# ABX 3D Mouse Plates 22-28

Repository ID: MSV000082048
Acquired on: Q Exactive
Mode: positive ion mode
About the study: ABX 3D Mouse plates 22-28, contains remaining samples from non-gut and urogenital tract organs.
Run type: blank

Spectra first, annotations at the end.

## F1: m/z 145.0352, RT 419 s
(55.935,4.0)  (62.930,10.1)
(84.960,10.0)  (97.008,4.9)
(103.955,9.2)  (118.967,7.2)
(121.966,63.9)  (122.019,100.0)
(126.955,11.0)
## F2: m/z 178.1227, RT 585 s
(58.066,28.4) [C3H8N+]  (88.022,4.0)
(91.054,16.6) [C7H7+]  (119.049,58.3) [C8H7O+]
(141.985,3.8)  (142.045,3.5)
(155.974,3.8)  (178.123,100.0) [C11H16NO+ (precursor)]
## F3: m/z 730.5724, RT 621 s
(55.055,7.8) [C4H7+]  (67.055,11.2) [C5H7+]
(69.070,7.8) [C5H9+]  (70.065,27.6) [C4H8N+]
(71.086,7.8) [C5H11+]  (72.074,5.8)
(72.081,8.6) [C4H10N+]  (81.070,15.0) [C6H9+]
(83.086,13.2) [C6H11+]  (84.020,5.6)
(84.045,7.7) [C4H6NO+]  (84.081,11.0) [C5H10N+]
(86.097,34.0) [C5H12N+]  (93.992,5.9) [C4NO2+]
(95.086,5.5) [C7H11+]  (97.065,7.0) [C6H9O+]
(97.101,7.9) [C7H13+]  (98.987,5.9)
(121.101,9.8) [C9H13+]  (129.102,12.5)
(135.117,7.4) [C10H15+]  (249.155,7.9)
(294.316,8.6) [C20H40N+]  (339.290,100.0) [C21H39O3+]
(367.322,31.1) [C23H43O3+]  (390.153,8.4)
(392.292,30.2) [C20H43NO4P+]  (452.302,7.2)
(460.712,7.3)  (524.672,7.7)
## F4: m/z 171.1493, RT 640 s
(72.045,64.3) [C3H6NO+]  (72.938,5.9)
(83.086,15.4) [C6H11+]  (89.071,90.0) [C3H9N2O+]
(116.972,7.7)  (148.978,6.5)
(171.150,100.0) [C9H19N2O+ (precursor)]
## F5: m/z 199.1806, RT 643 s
(72.045,4.4) [C3H6NO+]  (74.097,100.0) [C4H12N+]
(83.086,4.3) [C6H11+]  (100.076,31.2) [C5H10NO+]
(158.154,4.6) [C9H20NO+]  (199.180,30.9) [C11H23N2O+ (precursor)]
## F6: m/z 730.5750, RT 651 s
(57.070,5.0) [C4H9+]  (69.070,17.2) [C5H9+]
(79.054,4.5) [C6H7+]  (81.070,9.4) [C6H9+]
(83.086,8.4) [C6H11+]  (95.086,20.6) [C7H11+]
(97.101,6.8) [C7H13+]  (121.101,5.3) [C9H13+]
(123.117,6.0) [C9H15+]  (135.117,7.7) [C10H15+]
(250.772,4.4)  (294.317,8.5) [C20H40N+]
(339.249,4.6)  (339.289,100.0) [C21H39O3+]
(340.295,15.9)  (367.321,20.5) [C23H43O3+]
(392.293,19.1)  (660.120,4.3)
## F7: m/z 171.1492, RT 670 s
(72.045,52.9) [C3H6NO+]  (72.937,3.8)
(83.086,11.7) [C6H11+]  (89.071,79.8) [C3H9N2O+]
(116.972,17.2)  (139.988,3.4)
(147.969,8.5)  (171.149,100.0) [C9H19N2O+ (precursor)]
## F8: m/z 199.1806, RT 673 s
(74.097,100.0) [C4H12N+]  (100.076,26.4) [C5H10NO+]
(117.959,4.9)  (158.154,14.3) [C9H20NO+]
(199.180,32.5) [C11H23N2O+ (precursor)]
## F9: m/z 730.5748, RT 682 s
(63.019,5.4)  (69.070,9.6) [C5H9+]
(81.070,14.1) [C6H9+]  (83.086,27.1) [C6H11+]
(83.965,6.4)  (97.101,9.3) [C7H13+]
(106.942,7.1)  (111.878,7.8)
(135.117,8.1) [C10H15+]  (153.146,7.3)
(294.315,7.8) [C20H40N+]  (339.289,100.0) [C21H39O3+]
(367.322,26.7) [C23H43O3+]  (392.293,27.3)
(482.015,7.5)
## F10: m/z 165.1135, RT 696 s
(83.061,61.4) [C4H7N2+]  (107.060,6.8) [C6H7N2+]
(115.964,25.6)  (116.972,9.5)
(123.092,9.7) [C7H11N2+]  (124.087,100.0) [C6H10N3+]
(125.071,10.6)  (125.082,16.0) [C5H9N4+]
(148.087,51.7) [C8H10N3+]  (165.114,89.0) [C8H13N4+ (precursor)]
## F11: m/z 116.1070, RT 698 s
(56.050,8.6) [C3H6N+]  (70.065,8.4) [C4H8N+]
(71.086,5.0) [C5H11+]  (74.097,36.4) [C4H12N+]
(74.938,20.7)  (81.070,8.8) [C6H9+]
(85.040,5.1)  (98.096,100.0) [C6H12N+]
(116.107,71.1) [C6H14NO+ (precursor)]
## F12: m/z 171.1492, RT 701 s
(72.045,65.7) [C3H6NO+]  (83.086,16.8) [C6H11+]
(89.071,83.0) [C3H9N2O+]  (100.112,35.4) [C6H14N+]
(116.972,8.0)  (128.143,5.1) [C8H18N+]
(171.149,100.0) [C9H19N2O+ (precursor)]
## F13: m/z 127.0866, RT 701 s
(57.935,44.9)  (58.066,10.1) [C3H8N+]
(59.061,71.2) [C2H7N2+]  (68.050,7.4) [C4H6N+]
(69.034,23.5) [C4H5O+]  (75.044,4.2)
(76.081,4.7)  (85.040,5.7) [C3H5N2O+]
(85.076,33.9) [C4H9N2+]  (86.035,4.5)
(86.060,8.5) [C4H8NO+]  (88.089,4.1)
(99.092,7.1) [C5H11N2+]  (116.972,43.1)
(118.967,5.8)  (127.087,100.0) [C6H11N2O+ (precursor)]
## F14: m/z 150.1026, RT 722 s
(54.962,1.8)  (68.050,4.6) [C4H6N+]
(69.045,4.0) [C3H5N2+]  (108.904,10.2)
(109.076,23.5) [C6H9N2+]  (110.060,4.0)
(110.084,20.7)  (122.096,3.8)
(129.069,2.2)  (133.076,9.3) [C8H9N2+]
(134.071,3.0) [C7H8N3+]  (150.103,100.0) [C8H12N3+ (precursor)]
## F15: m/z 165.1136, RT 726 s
(83.061,88.1) [C4H7N2+]  (107.060,15.2) [C6H7N2+]
(115.964,16.2)  (123.092,16.9) [C7H11N2+]
(124.087,83.1) [C6H10N3+]  (125.072,10.1)
(125.082,41.0) [C5H9N4+]  (148.087,72.3) [C8H10N3+]
(149.082,9.3) [C7H9N4+]  (165.114,100.0) [C8H13N4+ (precursor)]
## F16: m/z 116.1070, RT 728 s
(56.050,5.5) [C3H6N+]  (70.065,10.8) [C4H8N+]
(71.086,4.7) [C5H11+]  (72.056,4.1)
(72.081,4.1) [C4H10N+]  (74.097,33.4) [C4H12N+]
(74.938,6.1)  (81.070,10.0) [C6H9+]
(98.071,4.8)  (98.097,100.0) [C6H12N+]
(116.107,57.9) [C6H14NO+ (precursor)]
## F17: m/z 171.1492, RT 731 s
(55.055,7.0) [C4H7+]  (58.056,4.9)
(72.045,53.4) [C3H6NO+]  (83.086,9.6) [C6H11+]
(87.977,10.7)  (89.071,85.3) [C3H9N2O+]
(100.112,90.4) [C6H14N+]  (128.143,8.5) [C8H18N+]
(171.149,100.0) [C9H19N2O+ (precursor)]
## F18: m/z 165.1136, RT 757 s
(66.034,4.3) [C4H4N+]  (83.060,56.8) [C4H7N2+]
(107.060,13.0) [C6H7N2+]  (115.964,14.6)
(116.972,3.6)  (123.092,12.7) [C7H11N2+]
(124.087,60.8) [C6H10N3+]  (125.072,5.1)
(125.082,35.1) [C5H9N4+]  (125.851,2.5)
(147.092,3.0)  (148.087,62.0) [C8H10N3+]
(149.082,3.1) [C7H9N4+]  (165.114,100.0) [C8H13N4+ (precursor)]

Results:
F1 (145.0352): Unknown.
F2 (178.1227): Ion formula C11H16NO+; adduct and structure open. Likely class: Benzene and substituted derivatives.
Structure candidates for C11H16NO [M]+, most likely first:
(3-formylphenyl)methyl-trimethylazanium, C[N+](C)(C)Cc1cccc(C=O)c1 (0.18)
(2-formylphenyl)methyl-trimethylazanium, C[N+](C)(C)Cc1ccccc1C=O (0.18)
trimethyl(phenacyl)azanium, C[N+](C)(C)CC(=O)c1ccccc1 (0.16)
(4-formylphenyl)methyl-trimethylazanium, C[N+](C)(C)Cc1ccc(C=O)cc1 (0.04)
other (0.44)
F3 (730.5724): Ion formula C41H81NO7P+; adduct and structure open.
F4 (171.1493): C9H19N2O+; most likely C9H18N2O as [M+H]+. No structure assigned.
Structure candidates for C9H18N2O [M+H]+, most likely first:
3-Cyclohexyl-1,1-dimethylurea, CN(C)C(=O)NC1CCCCC1 (0.30)
other (0.70)
F5 (199.1806): C11H23N2O+; most likely C11H22N2O as [M+H]+. No structure assigned. Likely class: Organic carbonic acids and derivatives.
Structure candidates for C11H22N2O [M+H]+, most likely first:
3-cyclohexyl-1,1-diethylurea, CCN(CC)C(=O)NC1CCCCC1 (0.20)
other (0.80)
F6 (730.5750): Ion formula C41H81NO7P+; adduct and structure open. Likely class: Glycerophospholipids.
F7 (171.1492): C9H19N2O+; most likely C9H18N2O as [M+H]+. No structure assigned.
Structure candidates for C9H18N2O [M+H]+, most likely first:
3-Cyclohexyl-1,1-dimethylurea, CN(C)C(=O)NC1CCCCC1 (0.29)
other (0.71)
F8 (199.1806): C11H23N2O+; most likely C11H22N2O as [M+H]+. No structure assigned.
Structure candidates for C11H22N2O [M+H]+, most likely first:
3-cyclohexyl-1,1-diethylurea, CCN(CC)C(=O)NC1CCCCC1 (0.18)
other (0.82)
F9 (730.5748): Ion formula C41H81NO7P+; adduct and structure open.
F10 (165.1135): Ion formula C8H13N4+; adduct and structure open.
F11 (116.1070): Ion formula C6H14NO+; adduct and structure open.
F12 (171.1492): C9H19N2O+; most likely C9H18N2O as [M+H]+. No structure assigned.
F13 (127.0866): C6H11N2O+; most likely C6H10N2O as [M+H]+. No structure assigned.
Structure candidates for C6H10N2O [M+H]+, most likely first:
2,4-dimethyl-4,5-dihydro-1H-pyrimidin-6-one, CC1=NC(C)CC(=O)N1 (0.33)
2-methyl-1,4,5,6-tetrahydro-1,3-diazepin-7-one, CC1=NCCCC(=O)N1 (0.03)
other (0.64)
F14 (150.1026): Ion formula C8H12N3+; adduct and structure open.
F15 (165.1136): Ion formula C8H13N4+; adduct and structure open.
F16 (116.1070): Ion formula C6H14NO+; adduct and structure open.
F17 (171.1492): C9H19N2O+; most likely C9H18N2O as [M+H]+. No structure assigned.
F18 (165.1136): Ion formula C8H13N4+; adduct and structure open.
